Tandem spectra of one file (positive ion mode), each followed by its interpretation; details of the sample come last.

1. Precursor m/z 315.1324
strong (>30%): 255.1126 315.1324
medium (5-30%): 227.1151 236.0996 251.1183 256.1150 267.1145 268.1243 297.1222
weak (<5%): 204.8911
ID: C17H19N2O4+; most likely C17H18N2O4 as [M+H]+. No structure assigned. Estimated probability 0.97. tR 156 s.
Assigned peaks: 315.1324 = precursor | 297.1222 = C17H17N2O3+ (loss of H2O) | 255.1126 = C15H15N2O2+ (loss of C2H4O2) | 251.1183 = C16H15N2O+ (loss of CH2O2 + H2O)
Chance of each structure for C17H18N2O4 [M+H]+: DMCM, CCc1c(C(=O)OC)ncc2[nH]c3cc(OC)c(OC)cc3c12 0.17 | none of these 0.83

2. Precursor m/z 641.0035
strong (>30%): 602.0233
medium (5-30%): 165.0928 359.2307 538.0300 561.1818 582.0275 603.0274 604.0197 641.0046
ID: No annotation. tR 196 s.

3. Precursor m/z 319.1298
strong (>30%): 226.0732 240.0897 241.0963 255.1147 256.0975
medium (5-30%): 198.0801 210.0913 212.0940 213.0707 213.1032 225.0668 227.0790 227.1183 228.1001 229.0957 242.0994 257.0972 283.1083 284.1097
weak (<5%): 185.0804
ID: C16H19N2O5+; most likely C16H18N2O5 as [M+H]+. No structure assigned. Estimated probability 0.93. tR 197 s.
Assigned peaks: 283.1083 = C16H15N2O3+ (loss of 2 H2O) | 256.0975 = C15H14NO3+ (loss of CH5NO2) | 241.0963 = C14H13N2O2+ (loss of C2H6O3) | 240.0897 = C14H12N2O2+• | 227.1183 = C14H15N2O+ (loss of C2H4O4) | 226.0732 = C13H10N2O2+• | 225.0668 = C13H9N2O2+ (loss of C3H10O3) | 210.0913 = C14H12NO+ | 185.0804 = C9H13O4+
Chance of each structure for C16H18N2O5 [M+H]+: C=CC1=C(C)C(O)(C=C2NC(=O)C(CCC(=O)O)=C2C)NC1=O 0.10 | C=CC1=C(C)C(=O)NC1(O)C=C1NC(=O)C(CCC(=O)O)=C1C 0.08 | C=CC1=C(C)C(=O)NC1=CC1(O)NC(=O)C(CCC(=O)O)=C1C 0.05 | none of these 0.77

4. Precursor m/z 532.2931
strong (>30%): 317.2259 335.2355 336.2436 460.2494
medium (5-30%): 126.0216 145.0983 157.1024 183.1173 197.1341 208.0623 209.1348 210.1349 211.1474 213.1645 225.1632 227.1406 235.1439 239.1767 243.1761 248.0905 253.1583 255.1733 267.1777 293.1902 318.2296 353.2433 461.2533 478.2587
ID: C26H46NO8S+; most likely C26H45NO8S as [M+H]+. No structure assigned. Class: Steroids and steroid derivatives. Estimated probability 0.96. tR 209 s.
Assigned peaks: 336.2436 = C24H32O+• | 335.2355 = C24H31O+ | 317.2259 = C24H29+ | 267.1777 = C16H27OS+ | 255.1733 = C18H23O+ | 253.1583 = C18H21O+ | 248.0905 = C13H14NO4+ | 225.1632 = C17H21+ | 213.1645 = C16H21+ | 211.1474 = C16H19+ | 209.1348 = C13H21S+ | 183.1173 = C14H15+ | 126.0216 = C2H8NO3S+
Chance of each structure for C26H45NO8S [M+H]+: CC(CCC(=O)NCCS(=O)(=O)O)C1CCC2(O)C3C(O)CC4CC(O)CC(O)C4(C)C3CCC12C 0.04 | CC(CCC(=O)NCCS(=O)(=O)O)C1CCC2C3C(O)C(O)C4CC(O)CCC4(C)C3CC(O)C12C (in silico) 0.03 | CC(CCC(=O)NCCS(=O)(=O)O)C1CCC2C3C(O)CC4CC(O)CC(O)C4(C)C3CC(O)C12C (in silico) 0.03 | none of these 0.90

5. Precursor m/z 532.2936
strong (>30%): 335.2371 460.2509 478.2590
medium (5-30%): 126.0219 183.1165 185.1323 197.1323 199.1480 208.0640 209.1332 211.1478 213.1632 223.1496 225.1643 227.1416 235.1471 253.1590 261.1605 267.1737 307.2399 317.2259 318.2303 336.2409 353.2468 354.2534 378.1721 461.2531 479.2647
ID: C26H46NO8S+; most likely C26H45NO8S as [M+H]+. No structure assigned. Estimated probability 0.99. tR 234 s.
Assigned peaks: 460.2509 = C26H38NO4S+ (loss of H8O4) | 353.2468 = C24H33O2+ | 335.2371 = C24H31O+ | 317.2259 = C24H29+ | 267.1737 = C19H23O+ | 253.1590 = C18H21O+ | 235.1471 = C18H19+ | 225.1643 = C17H21+ | 213.1632 = C16H21+ | 211.1478 = C16H19+ | 209.1332 = C16H17+ | 208.0640 = C7H14NO4S+ | 199.1480 = C15H19+ | 197.1323 = C15H17+ | 185.1323 = C14H17+ | 183.1165 = C14H15+ | 126.0219 = C2H8NO3S+
Chance of each structure for C26H45NO8S [M+H]+: CC(CCC(=O)NCCS(=O)(=O)O)C1CCC2(O)C3C(O)CC4CC(O)CC(O)C4(C)C3CCC12C 0.04 | CC(CCC(=O)NCCS(=O)(=O)O)C1CCC2C3C(O)C(O)C4CC(O)CCC4(C)C3CC(O)C12C (in silico) 0.03 | CC(CCC(=O)NCCS(=O)(=O)O)C1CCC2C3C(O)CC4CC(O)CC(O)C4(C)C3CC(O)C12C (in silico) 0.03 | none of these 0.90

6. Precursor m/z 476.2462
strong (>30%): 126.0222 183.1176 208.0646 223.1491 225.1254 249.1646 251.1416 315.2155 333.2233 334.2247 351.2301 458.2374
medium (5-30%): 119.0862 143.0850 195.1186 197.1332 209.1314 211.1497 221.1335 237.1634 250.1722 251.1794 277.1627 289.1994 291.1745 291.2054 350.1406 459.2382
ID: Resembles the [M+H-2H2O]+ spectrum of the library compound (CC(CCC(=O)NCCS(=O)(=O)O)C1CCC2C3C(O)CC4CC(=O)CCC4(C)C3CC(O)C12C, m/z 478.2622); the precursor differs by -H2. That gives C26H38NO5S+. The link is tentative. tR 241 s.
Assigned peaks: 458.2374 = C26H36NO4S+ (loss of H2O) | 351.2301 = C24H31O2+ | 350.1406 = C18H24NO4S+ | 333.2233 = C21H33OS+ | 291.1745 = C21H23O+ | 277.1627 = C17H25OS+ | 249.1646 = C19H21+ | 237.1634 = C18H21+ | 223.1491 = C17H19+ | 221.1335 = C17H17+ | 209.1314 = C16H17+ | 208.0646 = C7H14NO4S+ | 197.1332 = C15H17+ | 183.1176 = C14H15+ | 143.0850 = C11H11+ | 126.0222 = C2H8NO3S+

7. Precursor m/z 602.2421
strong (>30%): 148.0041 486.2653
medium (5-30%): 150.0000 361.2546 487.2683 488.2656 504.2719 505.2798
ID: C26H45NO9S2, [M+Na]+, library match (level 2). SMILES CC(CCC(=O)NCCS(=O)(=O)O)C1CCC2C3CCC4CC(OS(=O)(=O)O)CCC4(C)C3CC(O)C12C The isomer CC(CCC(=O)NCCS(=O)(=O)O)C1CCC2C3C(O)CC4CC(OS(=O)(=O)O)CCC4(C)C3CCC12C fits about as well. tR 241 s.
Assigned peaks: 486.2653 = C22H41NNaO9+ | 148.0041 = C2H7NNaO3S+

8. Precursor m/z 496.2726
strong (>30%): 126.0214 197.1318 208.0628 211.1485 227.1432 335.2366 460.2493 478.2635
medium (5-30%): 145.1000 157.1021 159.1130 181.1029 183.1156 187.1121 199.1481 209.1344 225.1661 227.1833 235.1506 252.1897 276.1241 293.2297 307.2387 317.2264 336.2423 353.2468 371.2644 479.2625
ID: Composition C26H42NO6S+; not identified further. Class: Steroids and steroid derivatives. Estimated probability 1.00. tR 244 s.
Assigned peaks: 478.2635 = C26H40NO5S+ (loss of H2O) | 460.2493 = C26H38NO4S+ (loss of 2 H2O) | 371.2644 = C24H37NS+• | 353.2468 = C24H33O2+ | 335.2366 = C24H31O+ | 317.2264 = C24H29+ | 293.2297 = C19H33S+ | 276.1241 = C15H18NO4+ | 235.1506 = C15H23S+ | 227.1833 = C14H27S+ | 227.1432 = C16H19O+ | 225.1661 = C14H25S+ | 211.1485 = C16H19+ | 208.0628 = C7H14NO4S+ | 199.1481 = C15H19+ | 197.1318 = C15H17+ | 187.1121 = C13H15O+ | 157.1021 = C12H13+ | 126.0214 = C2H8NO3S+

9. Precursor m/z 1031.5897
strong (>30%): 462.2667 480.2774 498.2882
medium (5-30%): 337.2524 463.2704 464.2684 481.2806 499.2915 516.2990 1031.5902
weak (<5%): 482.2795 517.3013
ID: Composition C52H91N2O14S2+; not identified further. Estimated probability 1.00. tR 246 s.
Assigned peaks: 1031.5902 = precursor | 462.2667 = C26H40NO4S+

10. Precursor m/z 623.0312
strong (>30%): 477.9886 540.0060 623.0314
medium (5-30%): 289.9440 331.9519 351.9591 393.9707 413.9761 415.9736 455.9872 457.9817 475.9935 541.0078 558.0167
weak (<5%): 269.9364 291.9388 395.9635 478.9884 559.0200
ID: Not annotated. tR 256 s.

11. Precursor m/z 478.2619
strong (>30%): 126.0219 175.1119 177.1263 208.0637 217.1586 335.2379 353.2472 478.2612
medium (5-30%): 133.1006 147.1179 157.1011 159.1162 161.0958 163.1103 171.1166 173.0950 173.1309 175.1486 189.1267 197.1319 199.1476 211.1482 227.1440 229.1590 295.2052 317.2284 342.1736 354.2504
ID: C26H40NO5S+; most likely C26H39NO5S as [M+H]+. No structure assigned. Class: Steroids and steroid derivatives. Estimated probability 0.91. tR 282 s.
Assigned peaks: 478.2612 = precursor | 353.2472 = C24H33O2+ | 342.1736 = C17H28NO4S+ | 335.2379 = C24H31O+ | 317.2284 = C21H33S+ | 295.2052 = C21H27O+ | 229.1590 = C16H21O+ | 227.1440 = C16H19O+ | 217.1586 = C15H21O+ | 211.1482 = C16H19+ | 208.0637 = C7H14NO4S+ | 199.1476 = C15H19+ | 197.1319 = C15H17+ | 189.1267 = C13H17O+ | 175.1486 = C13H19+ | 175.1119 = C12H15O+ | 171.1166 = C13H15+ | 161.0958 = C11H13O+ | 159.1162 = C12H15+ | 157.1011 = C12H13+ | 133.1006 = C10H13+ | 126.0219 = C2H8NO3S+
Chance of each structure: CC(CCC(=O)NCCS(=O)(=O)O)C1CCC2C3C=CC4=CC(=O)CCC4(C)C3CCC12C as [M+H]+ (in silico) 0.17 | CC(CCC(=O)NCCS(=O)(=O)O)C1CCC2C3C(O)CC4=CC(=O)CCC4(C)C3CCC12C as [M+H-H2O]+ 0.06 | none of these 0.77

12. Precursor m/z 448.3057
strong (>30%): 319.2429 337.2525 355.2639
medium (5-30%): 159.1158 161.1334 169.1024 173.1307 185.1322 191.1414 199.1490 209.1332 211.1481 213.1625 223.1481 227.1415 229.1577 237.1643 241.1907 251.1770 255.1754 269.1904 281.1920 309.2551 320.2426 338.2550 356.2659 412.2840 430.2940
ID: Composition C26H42NO5+; not identified further. Class: Steroids and steroid derivatives. Estimated probability 1.00. tR 282 s.
Assigned peaks: 430.2940 = C26H40NO4+ (loss of H2O) | 412.2840 = C26H38NO3+ (loss of 2 H2O) | 355.2639 = C24H35O2+ (loss of C2H7NO3) | 337.2525 = C24H33O+ | 320.2426 = C16H34NO5+ | 319.2429 = C24H31+ | 269.1904 = C19H25O+ | 255.1754 = C18H23O+ | 237.1643 = C18H21+ | 229.1577 = C16H21O+ | 223.1481 = C17H19+ | 211.1481 = C16H19+ | 209.1332 = C16H17+ | 199.1490 = C15H19+ | 185.1322 = C14H17+ | 161.1334 = C12H17+ | 159.1158 = C12H15+

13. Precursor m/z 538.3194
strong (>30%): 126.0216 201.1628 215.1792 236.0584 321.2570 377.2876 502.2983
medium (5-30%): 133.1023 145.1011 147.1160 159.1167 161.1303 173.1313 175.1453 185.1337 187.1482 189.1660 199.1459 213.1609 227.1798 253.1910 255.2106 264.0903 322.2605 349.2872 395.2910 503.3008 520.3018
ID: Composition C29H48NO6S+; not identified further. Estimated probability 0.99. tR 290 s.
Assigned peaks: 502.2983 = C29H44NO4S+ (loss of 2 H2O) | 377.2876 = C24H41OS+ | 349.2872 = C26H37+ | 321.2570 = C24H33+ | 264.0903 = C10H18NO5S+ | 255.2106 = C19H27+ | 236.0584 = C8H14NO5S+ | 227.1798 = C17H23+ | 215.1792 = C16H23+ | 201.1628 = C15H21+ | 187.1482 = C14H19+ | 159.1167 = C12H15+ | 147.1160 = C11H15+ | 145.1011 = C11H13+ | 126.0216 = C2H8NO3S+

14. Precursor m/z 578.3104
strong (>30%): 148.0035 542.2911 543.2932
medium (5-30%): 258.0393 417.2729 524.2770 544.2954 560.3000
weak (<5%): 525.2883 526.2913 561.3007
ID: C29H49NNaO7S+; most likely C29H49NO7S as [M+Na]+. No structure assigned. Class: Steroids and steroid derivatives. Estimated probability 0.97. tR 290 s.
Assigned peaks: 560.3000 = C29H47NNaO6S+ (loss of H2O) | 525.2883 = C28H45O7S+ (loss of CH4NNa) | 524.2770 = C26H45NaO7S+•

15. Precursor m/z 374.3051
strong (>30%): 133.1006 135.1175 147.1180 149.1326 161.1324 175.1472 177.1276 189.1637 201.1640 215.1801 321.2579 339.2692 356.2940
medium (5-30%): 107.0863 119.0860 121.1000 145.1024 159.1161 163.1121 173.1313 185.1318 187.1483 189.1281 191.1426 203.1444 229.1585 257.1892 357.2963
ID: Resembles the [M+H-H2O]+ spectrum of glycodeoxycholic acid (CC(CCC(=O)NCC(=O)O)C1CCC2C3CCC4CC(O)CCC4(C)C3CC(O)C12C, m/z 432.3108); the precursor differs by -C2H2O2. That gives C24H40NO2+. The scaffold is a hypothesis. tR 301 s.
Assigned peaks: 356.2940 = C24H38NO+ (loss of H2O) | 339.2692 = C24H35O+ (loss of H2O + NH3) | 321.2579 = C24H33+ (loss of 2 H2O + NH3) | 257.1892 = C18H25O+ | 229.1585 = C16H21O+ | 215.1801 = C16H23+ | 201.1640 = C15H21+ | 191.1426 = C13H19O+ | 189.1637 = C14H21+ | 189.1281 = C13H17O+ | 187.1483 = C14H19+ | 185.1318 = C14H17+ | 177.1276 = C12H17O+ | 175.1472 = C13H19+ | 161.1324 = C12H17+ | 159.1161 = C12H15+ | 149.1326 = C11H17+ | 135.1175 = C10H15+ | 133.1006 = C10H13+ | 107.0863 = C8H11+

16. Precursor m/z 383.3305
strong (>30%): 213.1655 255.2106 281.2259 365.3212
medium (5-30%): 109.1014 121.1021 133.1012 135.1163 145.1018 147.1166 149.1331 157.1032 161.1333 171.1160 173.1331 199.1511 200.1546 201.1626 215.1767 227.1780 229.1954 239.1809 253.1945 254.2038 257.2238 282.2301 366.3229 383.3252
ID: Composition C27H43O+; not identified further. Class: Steroids and steroid derivatives. Possibly formed in the source. Estimated probability 1.00. tR 307 s.
Assigned peaks: 365.3212 = C27H41+ (loss of H2O) | 281.2259 = C21H29+ | 255.2106 = C19H27+ | 254.2038 = C19H26+• | 253.1945 = C19H25+ | 229.1954 = C17H25+ | 173.1331 = C13H17+ | 171.1160 = C13H15+ | 161.1333 = C12H17+ | 149.1331 = C11H17+ | 147.1166 = C11H15+ | 145.1018 = C11H13+ | 135.1163 = C10H15+ | 133.1012 = C10H13+ | 109.1014 = C8H13+

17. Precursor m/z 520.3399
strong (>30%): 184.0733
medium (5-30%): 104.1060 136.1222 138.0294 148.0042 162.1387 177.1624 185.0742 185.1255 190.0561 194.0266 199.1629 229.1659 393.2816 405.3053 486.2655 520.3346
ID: Lipid: LPC 18:2 (C26H50NO7P, [M+H]+). Double-bond position and branching are not determined. tR 343 s.
Assigned peaks: 520.3346 = precursor | 184.0733 = C5H15NO4P+ | 104.1060 = C5H14NO+

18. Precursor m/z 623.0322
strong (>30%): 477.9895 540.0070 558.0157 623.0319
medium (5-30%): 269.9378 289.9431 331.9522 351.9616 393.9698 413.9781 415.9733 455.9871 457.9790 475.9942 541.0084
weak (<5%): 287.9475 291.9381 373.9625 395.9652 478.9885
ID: No annotation. tR 391 s.

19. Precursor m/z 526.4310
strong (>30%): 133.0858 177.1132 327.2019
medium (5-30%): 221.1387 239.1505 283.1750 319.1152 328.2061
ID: C27H60NO8+; most likely C27H56O8 as [M+NH4]+. No structure assigned. Estimated probability 0.97. tR 407 s.
Assigned peaks: 327.2019 = C14H31O8+ | 283.1750 = C12H27O7+ | 239.1505 = C13H21NO3+•
Chance of each structure for C27H56O8 [M+NH4]+: CCCCCCCCCCCCCOCCOCCOCCOCCOCCOCCOCCO 0.17 | CCCCCCCCCCCC(C)OCCOCCOCCOCCOCCOCCOCCO (in silico) 0.09 | none of these 0.74

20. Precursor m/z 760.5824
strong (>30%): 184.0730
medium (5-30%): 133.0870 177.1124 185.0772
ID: Lipid: PC 34:1 (C42H82NO8P, [M+H]+). Sum composition; the individual chains are not resolved. tR 420 s.
Assigned peaks: 184.0730 = C5H15NO4P+

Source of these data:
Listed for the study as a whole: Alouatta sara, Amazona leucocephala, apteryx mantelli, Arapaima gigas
MS platform: maXis
Method: Kinetex Polar C18, qTOF maXis, positive mode
Extract: methanol, 6x diluted
Project: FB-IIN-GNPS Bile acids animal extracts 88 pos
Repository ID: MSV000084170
